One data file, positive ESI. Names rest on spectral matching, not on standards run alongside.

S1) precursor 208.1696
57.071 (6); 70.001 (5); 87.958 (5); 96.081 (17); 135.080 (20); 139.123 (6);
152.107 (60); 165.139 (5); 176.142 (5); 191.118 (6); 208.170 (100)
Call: Composition C13H22NO+; not identified further. It comes off at 38 s. Energy setting: 35.
Peak assignments: 208.170: C13H22NO+ (precursor) | 152.107: C9H14NO+ (loss of C4H8) | 135.080: C9H11O+ (loss of C4H11N) | 96.081: C6H10N+ (loss of C7H12O) | 57.071: C4H9+ (loss of C9H13NO)
Ranked candidates for C13H21NO [M+H]+: 4-[2-(tert-butylamino)ethyl]-2-methylphenol, Cc1cc(CCNC(C)(C)C)ccc1O 13% | 4-[3-(tert-butylamino)propyl]phenol, CC(C)(C)NCCCc1ccc(O)cc1 6% | other 81%

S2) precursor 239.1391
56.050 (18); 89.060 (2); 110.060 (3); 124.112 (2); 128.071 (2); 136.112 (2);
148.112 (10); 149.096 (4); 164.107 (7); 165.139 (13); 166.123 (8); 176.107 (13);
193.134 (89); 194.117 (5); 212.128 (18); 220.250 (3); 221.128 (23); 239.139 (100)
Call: Composition C12H19N2O3+; not identified further. It comes off at 39 s. Energy setting: 35.
Peak assignments: 239.139: C12H19N2O3+ (precursor) | 221.128: C12H17N2O2+ (loss of H2O) | 212.128: C11H18NO3+ (loss of HCN) | 194.117: C11H16NO2+ (loss of CH3NO) | 193.134: C11H17N2O+ (loss of CH2O2) | 176.107: C11H14NO+ (loss of CH5NO2) | 166.123: C10H16NO+ (loss of C2H3NO2) | 165.139: C10H17N2+ (loss of C2H2O3) | 164.107: C10H14NO+ (loss of C2H5NO2) | 149.096: C10H13O+ (loss of C2H6N2O2) | 148.112: C10H14N+ (loss of C2H5NO3) | 56.050: C3H6N+ (loss of C9H13NO3)

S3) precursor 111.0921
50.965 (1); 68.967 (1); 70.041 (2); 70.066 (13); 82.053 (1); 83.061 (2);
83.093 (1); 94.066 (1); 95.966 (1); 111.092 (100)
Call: Composition C6H11N2+; not identified further. It comes off at 43 s. Energy setting: 35.
Peak assignments: 111.092: C6H11N2+ (precursor) | 94.066: C6H8N+ (loss of NH3) | 83.061: C4H7N2+ (loss of C2H4) | 70.066: C4H8N+ (loss of C2H3N)

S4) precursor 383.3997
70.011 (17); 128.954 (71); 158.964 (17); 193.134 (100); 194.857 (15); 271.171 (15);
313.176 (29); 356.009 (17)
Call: Unknown. It comes off at 44 s. Energy setting: 35.

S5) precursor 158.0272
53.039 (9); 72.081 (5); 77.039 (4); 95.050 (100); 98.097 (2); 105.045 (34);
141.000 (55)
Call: Putatively Benzenesulfonamide (C6H7NO2S, [M+H]+): c1ccccc1S(=N)(=O)O. It comes off at 44 s. Energy setting: 35.
Peak assignments: 141.000: C6H5O2S+ (loss of NH3) | 95.050: C6H7O+ (loss of HNOS) | 77.039: C6H5+ phenyl | 53.039: C4H5+ (loss of C2H3NO2S)

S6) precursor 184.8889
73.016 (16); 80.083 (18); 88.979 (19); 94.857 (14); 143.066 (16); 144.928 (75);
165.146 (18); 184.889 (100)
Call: No confident match or formula. It comes off at 45 s. Energy setting: 35.

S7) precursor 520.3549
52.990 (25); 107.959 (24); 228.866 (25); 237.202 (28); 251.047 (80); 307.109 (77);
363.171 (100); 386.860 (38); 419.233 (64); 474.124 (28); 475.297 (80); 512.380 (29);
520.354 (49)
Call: No annotation. It comes off at 47 s. Energy setting: 35.

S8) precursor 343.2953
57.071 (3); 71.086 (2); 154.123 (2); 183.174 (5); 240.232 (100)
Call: Lauramidopropyl betaine, C19H38N2O3, [M+H]+, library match (level 2). SMILES CCCCCCCCCCCC(=O)NCCC[N+](C)(C)CC(=O)[O-] Branching and double-bond position are not determined by this spectrum. It comes off at 48 s. Energy setting: 35.
Peak assignments: 240.232: C15H30NO+ (loss of C4H9NO2) | 183.174: C12H23O+ (loss of C7H16N2O2) | 71.086: C5H11+ | 57.071: C4H9+

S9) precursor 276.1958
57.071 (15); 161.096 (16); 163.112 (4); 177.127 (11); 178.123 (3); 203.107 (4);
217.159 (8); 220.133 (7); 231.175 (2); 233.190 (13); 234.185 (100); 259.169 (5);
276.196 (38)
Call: Composition C17H26NO2+; not identified further. It comes off at 49 s. Energy setting: 35.
Peak assignments: 276.196: C17H26NO2+ (precursor) | 259.169: C17H23O2+ (loss of NH3) | 234.185: C15H24NO+ (loss of C2H2O) | 233.190: C16H25O+ (loss of HNCO) | 220.133: C13H18NO2+ (loss of C4H8) | 217.159: C15H21O+ (loss of C2H5NO) | 177.127: C12H17O+ (loss of C5H9NO) | 161.096: C11H13O+ (loss of C6H13NO) | 57.071: C4H9+
Ranked candidates for C17H25NO2 [M+H]+: CC(C)(C)c1cc(C2CC(=O)N2)cc(C(C)(C)C)c1O (in silico) 10% | 3-(3,5-ditert-butyl-2-hydroxyphenyl)prop-2-enamide, CC(C)(C)c1cc(C=CC(N)=O)c(O)c(C(C)(C)C)c1 3% | other 87%

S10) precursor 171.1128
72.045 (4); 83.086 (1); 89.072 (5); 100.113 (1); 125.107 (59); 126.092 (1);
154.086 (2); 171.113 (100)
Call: C8H15N2O2+; most likely C8H14N2O2 as [M+H]+. No structure assigned. Likely class: Carboxylic acids and derivatives. It comes off at 49 s. Energy setting: 35.
Peak assignments: 171.113: C8H15N2O2+ (precursor) | 125.107: C7H13N2+ (loss of CH2O2) | 89.072: C3H9N2O+ (loss of C5H6O) | 72.045: C3H6NO+ (loss of C5H9NO)

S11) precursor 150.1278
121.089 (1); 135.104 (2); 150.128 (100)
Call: Composition C10H16N+; not identified further. It comes off at 51 s. Energy setting: 35.
Peak assignments: 150.128: C10H16N+ (precursor) | 135.104: C9H13N+• | 121.089: C8H11N+•

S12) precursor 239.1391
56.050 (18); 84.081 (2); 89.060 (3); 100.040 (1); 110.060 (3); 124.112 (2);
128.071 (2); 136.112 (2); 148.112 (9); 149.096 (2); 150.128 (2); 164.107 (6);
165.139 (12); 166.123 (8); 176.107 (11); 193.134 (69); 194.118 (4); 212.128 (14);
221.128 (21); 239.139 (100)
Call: Composition C12H19N2O3+; not identified further. It comes off at 51 s. Energy setting: 35.
Peak assignments: 239.139: C12H19N2O3+ (precursor) | 221.128: C12H17N2O2+ (loss of H2O) | 212.128: C11H18NO3+ (loss of HCN) | 194.118: C11H16NO2+ (loss of CH3NO) | 193.134: C11H17N2O+ (loss of CH2O2) | 176.107: C11H14NO+ (loss of CH5NO2) | 166.123: C10H16NO+ (loss of C2H3NO2) | 165.139: C10H17N2+ (loss of C2H2O3) | 164.107: C10H14NO+ (loss of C2H5NO2) | 148.112: C10H14N+ (loss of C2H5NO3) | 110.060: C6H8NO+ (loss of C6H11NO2) | 56.050: C3H6N+ (loss of C9H13NO3)

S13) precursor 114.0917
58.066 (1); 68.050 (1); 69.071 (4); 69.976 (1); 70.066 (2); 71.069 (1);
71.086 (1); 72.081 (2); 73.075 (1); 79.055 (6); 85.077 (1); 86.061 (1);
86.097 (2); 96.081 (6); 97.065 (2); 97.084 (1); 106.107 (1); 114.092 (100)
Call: Composition C6H12NO+; not identified further. It comes off at 54 s. Energy setting: 35.
Peak assignments: 114.092: C6H12NO+ (precursor) | 97.065: C6H9O+ (loss of NH3) | 96.081: C6H10N+ (loss of H2O) | 86.097: C5H12N+ (loss of CO) | 86.061: C4H8NO+ (loss of C2H4) | 79.055: C6H7+ (loss of H2O + NH3) | 72.081: C4H10N+ (loss of C2H2O) | 71.086: C5H11+ (loss of HNCO) | 70.066: C4H8N+ (loss of C2H4O) | 69.071: C5H9+ (loss of CH3NO) | 68.050: C4H6N+ (loss of C2H6O) | 58.066: C3H8N+ (loss of C3H4O)

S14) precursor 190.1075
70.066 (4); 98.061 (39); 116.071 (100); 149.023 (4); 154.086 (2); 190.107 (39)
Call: Composition C8H16NO4+; not identified further. It comes off at 55 s. Energy setting: 35.
Peak assignments: 190.107: C8H16NO4+ (precursor) | 116.071: C5H10NO2+ (loss of C3H6O2) | 98.061: C5H8NO+ (loss of C3H8O3)

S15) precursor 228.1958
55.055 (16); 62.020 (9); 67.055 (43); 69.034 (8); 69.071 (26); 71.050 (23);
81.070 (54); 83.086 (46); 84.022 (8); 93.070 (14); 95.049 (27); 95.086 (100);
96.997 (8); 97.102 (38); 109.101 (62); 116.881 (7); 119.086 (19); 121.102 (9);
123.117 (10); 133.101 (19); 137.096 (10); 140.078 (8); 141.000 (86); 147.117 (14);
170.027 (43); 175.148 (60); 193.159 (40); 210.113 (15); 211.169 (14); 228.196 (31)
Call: Composition C13H26NO2+; not identified further. It comes off at 56 s. Energy setting: 35.
Peak assignments: 228.196: C13H26NO2+ (precursor) | 193.159: C13H21O+ (loss of H2O + NH3) | 175.148: C13H19+ (loss of 2 H2O + NH3) | 147.117: C11H15+ (loss of C2H11NO2) | 133.101: C10H13+ (loss of C3H13NO2) | 123.117: C9H15+ (loss of C4H11NO2) | 121.102: C9H13+ (loss of C4H13NO2) | 119.086: C9H11+ (loss of C4H15NO2) | 109.101: C8H13+ (loss of C5H13NO2) | 97.102: C7H13+ (loss of C6H13NO2) | 95.086: C7H11+ (loss of C6H15NO2) | 95.049: C6H7O+ (loss of C7H19NO) | 93.070: C7H9+ (loss of C6H17NO2) | 83.086: C6H11+ (loss of C7H15NO2) | 81.070: C6H9+ (loss of C7H17NO2) | 71.050: C4H7O+ (loss of C9H19NO) | 69.071: C5H9+ (loss of C8H17NO2) | 69.034: C4H5O+ (loss of C9H21NO) | 67.055: C5H7+ (loss of C8H19NO2) | 55.055: C4H7+ (loss of C9H19NO2)

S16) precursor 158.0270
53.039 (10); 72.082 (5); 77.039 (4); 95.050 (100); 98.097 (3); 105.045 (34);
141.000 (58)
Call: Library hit: Benzenesulfonamide; C6H7NO2S; [M+H]+; c1cccc(S(=N)(=O)O)c1. It comes off at 57 s. Energy setting: 35.
Peak assignments: 141.000: C6H5O2S+ (loss of NH3) | 95.050: C6H7O+ (loss of HNOS) | 77.039: C6H5+ phenyl | 53.039: C4H5+ (loss of C2H3NO2S)

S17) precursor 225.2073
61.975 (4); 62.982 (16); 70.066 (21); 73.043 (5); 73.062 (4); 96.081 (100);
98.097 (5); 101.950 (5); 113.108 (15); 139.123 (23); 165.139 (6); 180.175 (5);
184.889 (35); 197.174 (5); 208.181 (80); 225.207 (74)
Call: C12H25N4+; most likely C12H24N4 as [M+H]+. No structure assigned. It comes off at 57 s. Energy setting: 35.
Peak assignments: 225.207: C12H25N4+ (precursor) | 208.181: C12H22N3+ (loss of NH3) | 165.139: C10H17N2+ (loss of C2H8N2) | 139.123: C8H15N2+ (loss of C4H10N2) | 113.108: C6H13N2+ (loss of C6H12N2) | 98.097: C6H12N+ (loss of C6H13N3) | 96.081: C6H10N+ (loss of C6H15N3) | 70.066: C4H8N+ (loss of C8H17N3)
Ranked candidates for C12H24N4 [M+H]+: CC1CC2NC(C)NC3NC(C)CC(N1)C23 14% | 5,12-dimethyl-1,4,8,11-tetrazacyclotetradeca-4,11-diene, CC1=NCCNCCC(C)=NCCNCC1 10% | CC1CC2NC(C)CC3NC(C)CC(N1)N32 4% | other 72%

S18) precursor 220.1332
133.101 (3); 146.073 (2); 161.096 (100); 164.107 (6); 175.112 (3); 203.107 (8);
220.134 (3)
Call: Composition C13H18NO2+; not identified further. It comes off at 58 s. Energy setting: 35.
Peak assignments: 220.134: C13H18NO2+ (precursor) | 203.107: C13H15O2+ (loss of NH3) | 164.107: C10H14NO+ (loss of C3H4O) | 161.096: C11H13O+ (loss of C2H5NO)

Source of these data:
MS platform: Q Exactive
Preparation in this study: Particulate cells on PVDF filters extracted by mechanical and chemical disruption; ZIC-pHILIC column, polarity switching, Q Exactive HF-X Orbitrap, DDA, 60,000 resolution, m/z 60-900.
Run details: setting: Puget Sound seawater, 8 m depth, summer; dose: 90 nM; latitude and longitude as deposited: 48.15 N, 123.01 W; method: HILIC positive mode DDA; treatment: 13C7,15N-labelled homarine; material: marine particulate matter on filter; time: 24 hours
Project: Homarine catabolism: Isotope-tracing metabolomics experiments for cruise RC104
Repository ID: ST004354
